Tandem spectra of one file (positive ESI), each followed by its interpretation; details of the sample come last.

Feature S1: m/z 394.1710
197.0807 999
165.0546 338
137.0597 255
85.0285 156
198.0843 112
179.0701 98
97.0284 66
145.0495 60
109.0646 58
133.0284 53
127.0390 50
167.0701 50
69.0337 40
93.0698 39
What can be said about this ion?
Ion C16H28NO10+, likely [M+NH4]+ of C16H24O10; structure open. Estimated probability 0.98. Elutes at 0.6 min.
Peak assignments: 69.0337 = C4H5O+; 85.0285 = C4H5O2+; 97.0284 = C5H5O2+; 109.0646 = C7H9O+; 127.0390 = C6H7O3+; 133.0284 = C8H5O2+; 145.0495 = C6H9O4+; 165.0546 = C9H9O3+; 167.0701 = C9H11O3+; 179.0701 = C10H11O3+; 197.0807 = C10H13O4+
Ranked candidates for C16H24O10 [M+NH4]+: 0.06 Guaiacylglycerol 2-glucoside, COc1cc(C(O)C(CO)OC2OC(CO)C(O)C(O)C2O)ccc1O; 0.06 COc1cc(C(O)C(O)CO)ccc1OC1OC(CO)C(O)C(O)C1O; 0.88 none of these

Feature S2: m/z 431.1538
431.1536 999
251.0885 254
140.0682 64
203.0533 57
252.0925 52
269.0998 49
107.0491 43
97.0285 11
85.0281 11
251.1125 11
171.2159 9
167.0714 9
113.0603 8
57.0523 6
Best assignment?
Ion C17H28NaO11+, likely [M+Na]+ of C17H28O11; structure open. Estimated probability 0.96. Elutes at 0.8 min.
Peak assignments: 85.0281 = C4H5O2+; 97.0285 = C5H5O2+; 107.0491 = C7H7O+; 203.0533 = C6H12NaO6+; 251.0885 = C11H16NaO5+; 251.1125 = C10H19O7+; 269.0998 = C11H18NaO6+; 431.1536 = C17H28NaO11+ precursor

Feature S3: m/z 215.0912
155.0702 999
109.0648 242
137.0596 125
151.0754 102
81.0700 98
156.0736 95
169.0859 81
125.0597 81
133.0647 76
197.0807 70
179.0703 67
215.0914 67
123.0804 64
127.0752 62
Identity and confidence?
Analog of Papyracillic acid A (C=C1C(C)C(C)(O)OC12OC(=O)C=C2OC); mass difference -12.0000, -C. That gives C10H14O5 ([M+H]+). Treat the relationship as a lead only. Elutes at 0.8 min.
Peak assignments: 81.0700 = C6H9+; 109.0648 = C7H9O+; 123.0804 = C8H11O+ (loss of C2H4O4); 125.0597 = C7H9O2+ (loss of C3H6O3); 127.0752 = C7H11O2+ (loss of C3H4O3); 151.0754 = C9H11O2+ (loss of CH2O2 + H2O); 155.0702 = C8H11O3+ (loss of C2H4O2); 169.0859 = C9H13O3+ (loss of CH2O2); 179.0703 = C10H11O3+ (loss of 2 H2O); 197.0807 = C10H13O4+ (loss of H2O); 215.0914 = C10H15O5+ precursor

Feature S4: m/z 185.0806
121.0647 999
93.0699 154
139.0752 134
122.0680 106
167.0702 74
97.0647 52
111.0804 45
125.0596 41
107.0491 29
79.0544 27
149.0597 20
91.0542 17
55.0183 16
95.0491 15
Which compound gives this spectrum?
Ion formula C9H13O4+; adduct and structure open. Estimated probability 1.00. Elutes at 0.7 min.
Peak assignments: 93.0699 = C7H9+ (loss of C2H4O4); 97.0647 = C6H9O+ (loss of C3H4O3); 111.0804 = C7H11O+ (loss of C2H2O3); 125.0596 = C7H9O2+ (loss of C2H4O2); 139.0752 = C8H11O2+ (loss of CH2O2); 167.0702 = C9H11O3+ (loss of H2O)

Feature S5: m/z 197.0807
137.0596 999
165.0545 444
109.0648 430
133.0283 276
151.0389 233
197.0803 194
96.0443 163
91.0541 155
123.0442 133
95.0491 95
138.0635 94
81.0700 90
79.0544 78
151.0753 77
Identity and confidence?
Level 3: related to the [M+H]+ ion of 1-(2,4-dihydroxy-5-methylphenyl)-2-(4-methylphenoxy)ethanone, Cc1ccc(OCC(=O)c2cc(C)c(O)cc2O)cc1, with -C6H4 (-76.0313 Da). Likely C10H12O4, observed as [M+H]+. The link is tentative. Co-elutes with S1, which gives this ion as a fragment: possibly formed in the source. Elutes at 0.6 min.
Peak assignments: 79.0544 = C6H7+; 81.0700 = C6H9+; 91.0541 = C7H7+; 95.0491 = C6H7O+; 109.0648 = C7H9O+ (loss of C3H4O3); 123.0442 = C7H7O2+ (loss of C3H6O2); 151.0389 = C8H7O3+ (loss of C2H6O); 151.0753 = C9H11O2+ (loss of CH2O2); 165.0545 = C9H9O3+ (loss of CH4O); 197.0803 = C10H13O4+ precursor

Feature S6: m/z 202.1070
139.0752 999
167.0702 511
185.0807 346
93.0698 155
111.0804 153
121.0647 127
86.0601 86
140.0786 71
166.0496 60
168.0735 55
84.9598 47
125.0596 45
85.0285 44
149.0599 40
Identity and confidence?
Ion formula C9H16NO4+; adduct and structure open. Estimated probability 1.00. Elutes at 0.8 min.
Peak assignments: 85.0285 = C4H5O2+; 93.0698 = C7H9+; 111.0804 = C7H11O+ (loss of C2H5NO3); 125.0596 = C7H9O2+ (loss of C2H7NO2); 139.0752 = C8H11O2+ (loss of CH5NO2); 149.0599 = C9H9O2+ (loss of 2 H2O + NH3); 167.0702 = C9H11O3+ (loss of H2O + NH3); 185.0807 = C9H13O4+ (loss of NH3)

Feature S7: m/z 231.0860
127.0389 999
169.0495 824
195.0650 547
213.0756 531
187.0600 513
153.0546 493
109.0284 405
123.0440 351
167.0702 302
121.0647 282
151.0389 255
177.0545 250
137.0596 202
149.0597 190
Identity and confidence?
Ion formula C10H15O6+; adduct and structure open. Estimated probability 0.99. Elutes at 0.7 min.
Peak assignments: 109.0284 = C6H5O2+; 123.0440 = C7H7O2+; 127.0389 = C6H7O3+; 149.0597 = C9H9O2+ (loss of CH6O4); 151.0389 = C8H7O3+ (loss of C2H8O3); 153.0546 = C8H9O3+ (loss of C2H6O3); 167.0702 = C9H11O3+ (loss of CH2O2 + H2O); 169.0495 = C8H9O4+ (loss of C2H6O2); 177.0545 = C10H9O3+ (loss of 3 H2O); 187.0600 = C8H11O5+ (loss of C2H4O); 195.0650 = C10H11O4+ (loss of 2 H2O); 213.0756 = C10H13O5+ (loss of H2O)

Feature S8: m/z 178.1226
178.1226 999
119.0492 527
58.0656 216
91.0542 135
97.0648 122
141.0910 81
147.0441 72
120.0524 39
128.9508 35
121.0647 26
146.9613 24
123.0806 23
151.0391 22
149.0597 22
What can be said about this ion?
Ion formula C11H16NO+; adduct and structure open. Estimated probability 1.00. Elutes at 0.7 min.
Peak assignments: 58.0656 = C3H8N+; 91.0542 = C7H7+ (loss of C4H9NO); 97.0648 = C6H9O+ (loss of C5H7N); 119.0492 = C8H7O+ (loss of C3H9N); 123.0806 = C8H11O+ (loss of C3H5N); 178.1226 = C11H16NO+ precursor
Ranked candidates for C11H16NO [M]+: 0.34 (3-formylphenyl)methyl-trimethylazanium, C[N+](C)(C)Cc1cccc(C=O)c1; 0.27 (2-formylphenyl)methyl-trimethylazanium, C[N+](C)(C)Cc1ccccc1C=O; 0.16 trimethyl(phenacyl)azanium, C[N+](C)(C)CC(=O)c1ccccc1; 0.04 (4-formylphenyl)methyl-trimethylazanium, C[N+](C)(C)Cc1ccc(C=O)cc1; 0.19 none of these

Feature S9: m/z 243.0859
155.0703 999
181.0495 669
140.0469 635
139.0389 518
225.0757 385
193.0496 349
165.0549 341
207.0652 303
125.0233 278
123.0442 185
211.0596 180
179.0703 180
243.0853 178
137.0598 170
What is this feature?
Ion formula C11H15O6+; adduct and structure open. Estimated probability 1.00. Elutes at 0.9 min.
Peak assignments: 123.0442 = C7H7O2+; 125.0233 = C6H5O3+; 139.0389 = C7H7O3+; 140.0469 = C7H8O3+•; 155.0703 = C8H11O3+ (loss of C3H4O3); 165.0549 = C9H9O3+ (loss of C2H6O3); 179.0703 = C10H11O3+ (loss of CH2O2 + H2O); 181.0495 = C9H9O4+ (loss of C2H6O2); 193.0496 = C10H9O4+ (loss of CH6O2); 207.0652 = C11H11O4+ (loss of 2 H2O); 211.0596 = C10H11O5+ (loss of CH4O); 225.0757 = C11H13O5+ (loss of H2O); 243.0853 = C11H15O6+ precursor

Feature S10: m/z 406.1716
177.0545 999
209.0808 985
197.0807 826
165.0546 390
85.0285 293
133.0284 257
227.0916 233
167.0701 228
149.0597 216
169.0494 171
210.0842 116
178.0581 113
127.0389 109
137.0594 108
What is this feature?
Ion C17H28NO10+, likely [M+NH4]+ of C17H24O10; structure open. Estimated probability 0.98. Elutes at 0.7 min.
Peak assignments: 85.0285 = C4H5O2+; 127.0389 = C6H7O3+; 133.0284 = C8H5O2+; 149.0597 = C9H9O2+; 165.0546 = C9H9O3+; 167.0701 = C9H11O3+; 169.0494 = C8H9O4+; 177.0545 = C10H9O3+; 197.0807 = C10H13O4+; 209.0808 = C11H13O4+; 227.0916 = C11H15O5+
Ranked candidates for C17H24O10 [M+NH4]+: 0.06 COc1cc(C2OC3C(OC2CO)OC(CO)C(O)C3O)cc(OC)c1O; 0.06 COc1ccc(C2OC3C(OC2CO)OC(CO)C(O)C3O)c(OC)c1O; 0.88 none of these

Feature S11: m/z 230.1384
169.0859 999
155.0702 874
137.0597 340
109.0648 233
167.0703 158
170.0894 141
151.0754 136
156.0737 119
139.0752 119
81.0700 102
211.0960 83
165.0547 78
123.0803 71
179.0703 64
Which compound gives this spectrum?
Ion C11H20NO4+, likely [M+NH4]+ of C11H16O4; structure open. Estimated probability 0.99. Elutes at 0.8 min.
Peak assignments: 81.0700 = C6H9+; 109.0648 = C7H9O+; 123.0803 = C8H11O+; 139.0752 = C8H11O2+ (loss of C3H9NO2); 151.0754 = C9H11O2+ (loss of C2H9NO2); 155.0702 = C8H11O3+ (loss of C3H9NO); 167.0703 = C9H11O3+ (loss of C2H9NO); 169.0859 = C9H13O3+ (loss of C2H7NO)

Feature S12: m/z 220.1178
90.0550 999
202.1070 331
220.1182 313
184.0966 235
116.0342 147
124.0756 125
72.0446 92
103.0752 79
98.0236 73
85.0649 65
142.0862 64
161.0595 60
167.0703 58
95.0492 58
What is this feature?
Putatively pantothenic acid (C9H17NO5, [M+H]+): CC(C)(CO)C(O)C(=O)NCCC(=O)O. Elutes at 0.6 min.
Peak assignments: 72.0446 = C3H6NO+; 85.0649 = C5H9O+; 90.0550 = C3H8NO2+; 95.0492 = C6H7O+; 98.0236 = C4H4NO2+; 103.0752 = C5H11O2+ (piece *C(O)C(C)(C)CO); 116.0342 = C4H6NO3+ (piece *C(=O)NCCC(=O)O); 124.0756 = C7H10NO+ (loss of C2H8O4); 142.0862 = C7H12NO2+ (loss of C2H6O3); 184.0966 = C9H14NO3+ (loss of 2 H2O); 202.1070 = C9H16NO4+ (loss of H2O); 220.1182 = C9H18NO5+ precursor

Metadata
Organism or sample type: Mus musculus
MS platform: Q Exactive
Study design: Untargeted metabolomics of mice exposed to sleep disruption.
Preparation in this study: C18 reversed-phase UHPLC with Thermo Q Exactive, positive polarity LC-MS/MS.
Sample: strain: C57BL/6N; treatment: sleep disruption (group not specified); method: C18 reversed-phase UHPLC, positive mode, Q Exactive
Data set: ONR MouseStudy
Keywords: Sleep disruption
